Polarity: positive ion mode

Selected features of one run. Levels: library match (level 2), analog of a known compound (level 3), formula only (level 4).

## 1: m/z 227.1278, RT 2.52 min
67.055 16 (C5H7+) | 71.049 18 (C4H7O+) | 85.065 100 (C5H9O+) | 90.977 12 | 93.070 14 (C7H9+) | 99.044 19 | 105.070 12 (C8H9+) | 107.086 16 | 111.044 14 (C6H7O2+) | 119.086 16 (C9H11+) | 121.101 19 | 123.081 13 | 131.086 55 (C10H11+ (loss of C2H8O4)) | 133.101 18 | 145.101 25 (C11H13+ (loss of CH6O4)) | 149.096 58 (C10H13O+ (loss of C2H6O3)) | 163.112 24 (C11H15O+ (loss of CH2O2 + H2O)) | 165.091 12 (C10H13O2+ (loss of C2H6O2)) | 167.107 31 (C10H15O2+ (loss of C2H4O2)) | 191.107 57 (C12H15O2+ (loss of 2 H2O)) | 209.117 45 (C12H17O3+ (loss of H2O)) | 227.127 20 (precursor)
Best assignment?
C12H18O4, [M+H]+: 12-hydroxyjasmonic acid or an isomer (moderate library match). O=C(O)CC1CCC(=O)C1CC=CCCO

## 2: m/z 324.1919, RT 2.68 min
71.086 3 (C5H11+) | 91.888 2 | 95.060 12 (C5H7N2+) | 99.080 2 | 124.076 17 (C7H10NO+) | 125.079 3 | 136.076 6 (C8H10NO+) | 154.098 4 (C7H12N3O+) | 164.071 66 (C9H10NO2+) | 165.074 18 | 182.082 47 (C9H12NO3+) | 183.085 15 | 247.144 7 (C14H19N2O2+ (loss of C2H7NO2)) | 253.155 4 (C13H21N2O3+ (loss of C3H5NO)) | 265.155 69 (C14H21N2O3+ (loss of C2H5NO)) | 266.158 12 | 282.181 20 (C14H24N3O3+ (loss of C2H2O)) | 283.184 4 | 306.181 6 (C16H24N3O3+ (loss of H2O)) | 324.192 100 (precursor)
What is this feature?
Best ion formula, uncertain: C16H26N3O4+.

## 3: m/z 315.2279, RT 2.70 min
70.065 3 | 84.081 35 (C5H10N+) | 85.084 3 | 86.096 8 (C5H12N+) | 98.096 100 (C6H12N+) | 99.100 8 | 107.086 2 | 109.065 2 | 112.112 4 (C7H14N+) | 114.091 3 | 126.092 17 (C7H12NO+) | 128.107 11 (C7H14NO+) | 142.087 14 (C7H12NO2+) | 145.134 4 | 149.060 5 (C9H9O2+) | 157.134 19 (C8H17N2O+) | 171.149 9 (C9H19N2O+) | 177.999 7 | 201.124 87 (C9H17N2O3+) | 202.127 9 | 269.222 10 (C15H29N2O2+ (loss of CH2O2)) | 315.228 22 (precursor)
Which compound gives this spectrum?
Composition C16H31N2O4+; not identified further. Class: Carboxylic acids and derivatives.

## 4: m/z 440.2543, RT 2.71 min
70.065 14 (C4H8N+) | 72.081 39 (C4H10N+) | 86.097 18 (C5H12N+) | 89.060 15 | 107.049 8 (C7H7O+) | 133.086 9 | 147.044 67 (C9H7O2+) | 148.048 8 | 204.102 6 (C12H14NO2+) | 205.134 7 (C12H17N2O+) | 206.118 100 (C12H16NO2+) | 207.121 7 | 213.124 6 (C10H17N2O3+) | 218.118 10 (C13H16NO2+) | 223.145 12 (C12H19N2O2+) | 229.155 10 (C11H21N2O3+) | 245.139 8 | 276.208 6 (C16H26N3O+) | 277.191 25 (C16H25N2O2+) | 294.218 38 (C16H28N3O2+) | 295.221 10 | 440.255 31 (precursor)
Which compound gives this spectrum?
C25H34N3O4+; most likely C25H33N3O4 as [M+H]+. No structure assigned.
Chance of each structure for C25H33N3O4 [M+H]+: O=C(C=Cc1ccc(O)cc1)NCCCCNCCCNC(=O)CCc1ccc(O)cc1 (in silico): 0.06; NCCCCN(CCCNC(=O)CCc1ccc(O)cc1)C(=O)C=Cc1ccc(O)cc1 (in silico): 0.04; other: 0.90

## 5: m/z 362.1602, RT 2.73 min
70.066 3 | 86.097 5 | 95.049 3 | 107.049 5 (C7H7O+) | 107.086 3 | 120.081 3 | 167.070 5 (C9H11O3+) | 211.076 100 (C14H11O2+) | 212.079 15 | 223.075 4 | 225.091 38 (C15H13O2+) | 226.095 4 | 245.096 5 (C18H13O+) | 249.091 7 (C17H13O2+) | 253.086 7 (C16H13O3+) | 263.107 15 (C18H15O2+ (loss of CH9NO4)) | 267.101 4 (C17H15O3+ (loss of C2H9NO3)) | 273.091 8 (C19H13O2+ (loss of H11NO4)) | 291.102 16 (C19H15O3+ (loss of H9NO3)) | 292.105 4 | 309.112 22 (C19H17O4+ (loss of 2 H2O + NH3)) | 310.116 6
Which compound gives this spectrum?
C19H24NO6+; most likely C19H20O6 as [M+NH4]+. No structure assigned.
Chance of each structure for C19H20O6 [M+NH4]+: carpinontriol B, O=C1CCc2ccc(O)c(c2)-c2cc(ccc2O)CC(O)C(O)C1O: 0.18; Carpinontriol A, O=C1CC(O)C(O)Cc2ccc(O)c(c2)-c2cc(ccc2O)CC1O: 0.08; O=C1CC(O)Cc2ccc(O)c(c2)-c2cc(ccc2O)CC(O)C1O: 0.08; other: 0.66

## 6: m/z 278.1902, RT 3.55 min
201.152 1 | 234.128 5 (C17H16N+ (loss of C3H8)) | 235.131 1 | 249.151 11 (C18H19N+•) | 250.155 2 | 278.190 100 (precursor)
What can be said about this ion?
Composition C20H24N+; not identified further.

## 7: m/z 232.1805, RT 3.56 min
72.081 1 | 80.050 1 (C5H6N+) | 83.060 1 (C4H7N2+) | 91.888 1 | 94.065 2 (C6H8N+) | 95.060 22 (C5H7N2+) | 95.085 1 (C7H11+) | 96.064 2 | 97.065 3 | 99.044 1 | 109.101 1 (C8H13+) | 123.081 2 | 137.096 1 | 138.128 6 (C9H16N+ (loss of C5H6N2)) | 150.128 8 (C10H16N+ (loss of C4H6N2)) | 162.103 3 (C9H12N3+ (loss of C5H10)) | 164.921 3 | 164.930 6 | 188.144 3 (C13H18N+ (loss of CH4N2)) | 208.955 1 | 213.168 2 | 232.181 100 (precursor)
Identity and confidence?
Composition C14H22N3+; not identified further.

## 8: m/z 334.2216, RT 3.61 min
57.034 34 (C3H5O+) | 60.081 41 (C3H10N+) | 85.029 85 (C4H5O2+) | 85.065 46 (C5H9O+) | 90.977 44 | 91.889 32 | 93.070 31 (C7H9+) | 97.065 100 (C6H9O+) | 97.101 36 (C7H13+) | 99.044 38 (C5H7O2+) | 105.070 34 (C8H9+) | 107.086 77 (C8H11+) | 109.101 46 (C8H13+) | 113.060 83 (C6H9O2+) | 123.080 54 (C8H11O+) | 127.076 45 (C7H11O2+) | 133.101 52 (C10H13+) | 139.076 30 (C8H11O2+) | 147.117 34 (C11H15+) | 157.102 28 (C12H13+) | 176.071 48 (C10H10NO2+) | 299.164 29
Best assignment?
CAR 9:0;O2, C16H31NO6, [M+H]+; acylcarnitine by its class-specific fragments. The places of the oxygens and of any double bond are not determined.
